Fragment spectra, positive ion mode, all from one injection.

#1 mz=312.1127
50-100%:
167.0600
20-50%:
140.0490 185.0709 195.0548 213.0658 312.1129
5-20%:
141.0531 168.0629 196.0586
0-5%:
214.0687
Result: Ion C20H14N3O+, likely [M+H]+ of C20H13N3O; structure open. Retention 13.9 min.
Peak formulas, by exact mass: 312.1129 C20H14N3O+ (precursor); 195.0548 C12H7N2O+; 185.0709 C11H9N2O+; 167.0600 C11H7N2+; 140.0490 C10H6N+
Ranked candidates for C20H13N3O [M+H]+: (1H-Indol-3-yl)(9H-pyrido[3,4-b]indol-1-yl)methanone, O=C(c1c[nH]c2ccccc12)c1nccc2c1[nH]c1ccccc12 (0.50); Marinoquinoline F, O=C(c1c[nH]c2ccccc12)c1nc2ccccc2c2cc[nH]c12 (0.12); none of these (0.38)

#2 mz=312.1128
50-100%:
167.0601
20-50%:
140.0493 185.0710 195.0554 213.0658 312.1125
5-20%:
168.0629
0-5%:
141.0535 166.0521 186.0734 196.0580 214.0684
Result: Ion C20H14N3O+, likely [M+H]+ of C20H13N3O; structure open. Retention 14.0 min.
Peak formulas, by exact mass: 312.1125 C20H14N3O+ (precursor); 195.0554 C12H7N2O+; 185.0710 C11H9N2O+; 167.0601 C11H7N2+; 140.0493 C10H6N+
Ranked candidates for C20H13N3O [M+H]+: (1H-Indol-3-yl)(9H-pyrido[3,4-b]indol-1-yl)methanone, O=C(c1c[nH]c2ccccc12)c1nccc2c1[nH]c1ccccc12 (0.50); Marinoquinoline F, O=C(c1c[nH]c2ccccc12)c1nc2ccccc2c2cc[nH]c12 (0.12); none of these (0.38)

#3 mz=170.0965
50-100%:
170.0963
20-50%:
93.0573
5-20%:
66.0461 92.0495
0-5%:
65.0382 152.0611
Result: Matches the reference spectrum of Diphenylamine. Formula C12H11N, ion [M+H]+, structure c1cccc(Nc2ccccc2)c1. Belongs to Benzene and substituted derivatives. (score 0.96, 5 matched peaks). Retention 14.0 min.
Peak formulas, by exact mass: 170.0963 C12H12N+ (precursor); 152.0611 C12H8+•; 93.0573 C6H7N+•; 92.0495 C6H6N+ (*Nc1ccccc1); 65.0382 C5H5+

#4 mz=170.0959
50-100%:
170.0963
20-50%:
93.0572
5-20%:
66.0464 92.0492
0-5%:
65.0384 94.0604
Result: The ion is C12H12N+. Retention 14.1 min.
Peak formulas, by exact mass: 170.0963 C12H12N+ (precursor); 93.0572 C6H7N+•; 92.0492 C6H6N+ (loss of C6H6); 65.0384 C5H5+

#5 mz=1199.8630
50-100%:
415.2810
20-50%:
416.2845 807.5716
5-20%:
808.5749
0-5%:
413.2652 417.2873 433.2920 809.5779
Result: Unassigned. Retention 14.7 min.

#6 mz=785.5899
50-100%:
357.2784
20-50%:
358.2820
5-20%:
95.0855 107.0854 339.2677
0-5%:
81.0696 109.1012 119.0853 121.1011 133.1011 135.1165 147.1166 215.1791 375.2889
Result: The ion is C48H81O8+. Likely class: Steroids and steroid derivatives. Retention 14.7 min.
Peak formulas, by exact mass: 375.2889 C24H39O3+; 357.2784 C24H37O2+; 339.2677 C24H35O+; 215.1791 C16H23+; 135.1165 C10H15+; 133.1011 C10H13+; 121.1011 C9H13+; 109.1012 C8H13+; 107.0854 C8H11+; 95.0855 C7H11+; 81.0696 C6H9+
Ranked candidates for C24H40O4 [2M+H]+: Deoxycholic acid, CC(CCC(=O)O)C1CCC2C3CCC4CC(O)CCC4(C)C3CC(O)C12C (0.30); ChenoDeoxyCholic acid, CC(CCC(=O)O)C1CCC2C3C(O)CC4CC(O)CCC4(C)C3CCC12C (0.13); Hyodeoxycholic acid, CC(CCC(=O)O)C1CCC2C3CC(O)C4CC(O)CCC4(C)C3CCC12C (0.05); CC(CCC(=O)O)C1CCC2C3CCC4CC(O)CCC4(C)C3C(O)CC12C (0.04); 1beta,3alpha-Dihydroxy-5beta-cholan-24-oic Acid, CC(CCC(=O)O)C1CCC2C3CCC4CC(O)CC(O)C4(C)C3CCC12C (0.03); none of these (0.45)

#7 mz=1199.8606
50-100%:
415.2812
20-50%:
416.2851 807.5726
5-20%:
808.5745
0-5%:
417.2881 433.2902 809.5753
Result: No confident match or formula. Retention 14.7 min.

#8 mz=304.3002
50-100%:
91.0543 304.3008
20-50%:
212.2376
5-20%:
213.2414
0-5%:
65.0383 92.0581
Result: [M]+ of C21H38N: Benzododecinium, CCCCCCCCCCCC[N+](C)(C)Cc1ccccc1, or an isomer much like it. Likely class: Benzene and substituted derivatives. Retention 15.3 min.
Peak formulas, by exact mass: 304.3008 C21H38N+ (precursor); 212.2376 C14H30N+ (loss of C7H8); 91.0543 C7H7+
Ranked candidates for C21H38N [M]+: Benzododecinium, CCCCCCCCCCCC[N+](C)(C)Cc1ccccc1 (0.96); none of these (0.04)

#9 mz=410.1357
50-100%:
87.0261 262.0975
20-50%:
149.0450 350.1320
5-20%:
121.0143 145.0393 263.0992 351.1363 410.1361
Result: Not annotated. Retention 15.5 min.

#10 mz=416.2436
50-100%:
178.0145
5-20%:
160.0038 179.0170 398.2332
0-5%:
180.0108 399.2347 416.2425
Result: Ion C19H39NNaO5S+, likely [M+Na]+ of C19H39NO5S; structure open. Likely class: Fatty Acyls. Retention 16.1 min.
Peak formulas, by exact mass: 416.2425 C19H39NNaO5S+ (precursor); 398.2332 C19H37NNaO4S+ (loss of H2O)

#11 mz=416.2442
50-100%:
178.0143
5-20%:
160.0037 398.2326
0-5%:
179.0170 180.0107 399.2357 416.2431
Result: Ion C19H39NNaO5S+, likely [M+Na]+ of C19H39NO5S; structure open. Likely class: Fatty Acyls. Retention 16.2 min.
Peak formulas, by exact mass: 416.2431 C19H39NNaO5S+ (precursor); 398.2326 C19H37NNaO4S+ (loss of H2O)

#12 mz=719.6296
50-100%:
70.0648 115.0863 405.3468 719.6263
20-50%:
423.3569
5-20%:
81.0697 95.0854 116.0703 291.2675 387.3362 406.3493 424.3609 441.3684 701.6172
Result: The ion is C44H83N2O5+. Likely class: Carboxylic acids and derivatives. Retention 17.7 min.
Peak formulas, by exact mass: 719.6263 C44H83N2O5+ (precursor); 701.6172 C44H81N2O4+ (loss of H2O); 441.3684 C25H49N2O4+; 423.3569 C25H47N2O3+; 405.3468 C25H45N2O2+; 387.3362 C25H43N2O+; 291.2675 C20H35O+; 116.0703 C5H10NO2+; 115.0863 C5H11N2O+; 95.0854 C7H11+; 81.0697 C6H9+; 70.0648 C4H8N+

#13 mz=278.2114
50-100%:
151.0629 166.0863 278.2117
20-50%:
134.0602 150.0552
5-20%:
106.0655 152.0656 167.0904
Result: [M+H]+ of C17H27NO2: 2-Ethylhexyl 4-(dimethylamino)benzoate, CCCCC(CC)COC(=O)c1ccc(N(C)C)cc1. Likely class: Benzene and substituted derivatives. Retention 18.3 min.
Peak formulas, by exact mass: 278.2117 C17H28NO2+ (precursor); 166.0863 C9H12NO2+ (*OC(=O)c1ccc(N(C)C)cc1); 151.0629 C8H9NO2+•; 150.0552 C8H8NO2+; 134.0602 C8H8NO+; 106.0655 C7H8N+
Ranked candidates for C17H27NO2 [M+H]+: 2-Ethylhexyl 4-(dimethylamino)benzoate, CCCCC(CC)COC(=O)c1ccc(N(C)C)cc1 (0.95); none of these (0.05)

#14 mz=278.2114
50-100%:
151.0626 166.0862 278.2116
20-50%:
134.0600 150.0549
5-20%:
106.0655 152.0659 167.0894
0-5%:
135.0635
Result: Level 3: C17H27NO2 | [M+H]+ | 2-Ethylhexyl 4-(dimethylamino)benzoate or isomer | CCCCC(CC)COC(=O)c1ccc(N(C)C)cc1 The spectrum does not separate it from Terbucarb (CNC(=O)Oc1c(C(C)(C)C)cc(C)cc1C(C)(C)C). Belongs to Benzenoids / Benzene and substituted derivatives. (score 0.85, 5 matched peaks). Retention 18.3 min.
Peak formulas, by exact mass: 278.2116 C17H28NO2+ (precursor); 166.0862 C9H12NO2+; 151.0626 C8H9NO2+•; 150.0549 C8H8NO2+; 134.0600 C8H8NO+; 106.0655 C7H8N+

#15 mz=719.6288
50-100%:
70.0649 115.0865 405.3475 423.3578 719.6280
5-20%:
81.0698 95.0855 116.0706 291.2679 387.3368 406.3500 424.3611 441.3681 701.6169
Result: The ion is C44H83N2O5+. Likely class: Carboxylic acids and derivatives. Retention 19.2 min.
Peak formulas, by exact mass: 719.6280 C44H83N2O5+ (precursor); 701.6169 C44H81N2O4+ (loss of H2O); 441.3681 C25H49N2O4+; 423.3578 C25H47N2O3+; 405.3475 C25H45N2O2+; 387.3368 C25H43N2O+; 291.2679 C20H35O+; 116.0706 C5H10NO2+; 115.0865 C5H11N2O+; 95.0855 C7H11+; 81.0698 C6H9+; 70.0649 C4H8N+

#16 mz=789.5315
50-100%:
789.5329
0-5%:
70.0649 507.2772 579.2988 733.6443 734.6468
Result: Unassigned. Retention 19.9 min.

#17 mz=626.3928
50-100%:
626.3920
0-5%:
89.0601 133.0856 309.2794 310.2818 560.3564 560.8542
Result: No annotation. Retention 20.1 min.

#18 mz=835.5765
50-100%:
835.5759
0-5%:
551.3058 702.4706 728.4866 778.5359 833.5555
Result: Unknown. Retention 21.2 min.

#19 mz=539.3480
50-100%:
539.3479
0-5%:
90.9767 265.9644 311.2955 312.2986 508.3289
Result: Unassigned. Retention 21.4 min.

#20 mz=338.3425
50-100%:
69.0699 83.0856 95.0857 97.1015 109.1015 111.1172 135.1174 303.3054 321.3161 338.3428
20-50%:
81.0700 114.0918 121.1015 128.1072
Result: Lipid FA 22:1 amide (C22H43NO, [M+H]+), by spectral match. Compound class: fatty acid amide. Retention 21.8 min.
Peak formulas, by exact mass: 338.3428 C22H44NO+ (precursor); 321.3161 C22H41O+ (loss of NH3); 303.3054 C22H39+ (loss of H2O + NH3); 135.1174 C10H15+; 128.1072 C7H14NO+; 121.1015 C9H13+; 114.0918 C6H12NO+; 111.1172 C8H15+; 109.1015 C8H13+; 97.1015 C7H13+; 95.0857 C7H11+; 83.0856 C6H11+; 81.0700 C6H9+; 69.0699 C5H9+

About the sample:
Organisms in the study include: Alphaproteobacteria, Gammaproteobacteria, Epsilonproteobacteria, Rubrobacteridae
Instrument: maXis
Preparation in this study: Cultures (100 mL, mostly ASW/HD 1:10) grown 3-5 days; biomass extracted with acetone, reconstituted in acetonitrile; UPLC C18 column, positive ESI, Bruker maXis HD QToF, data-dependent MS/MS.
Extract: acetone extract of biomass
Method: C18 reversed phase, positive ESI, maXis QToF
Material: bacterial cells
Title: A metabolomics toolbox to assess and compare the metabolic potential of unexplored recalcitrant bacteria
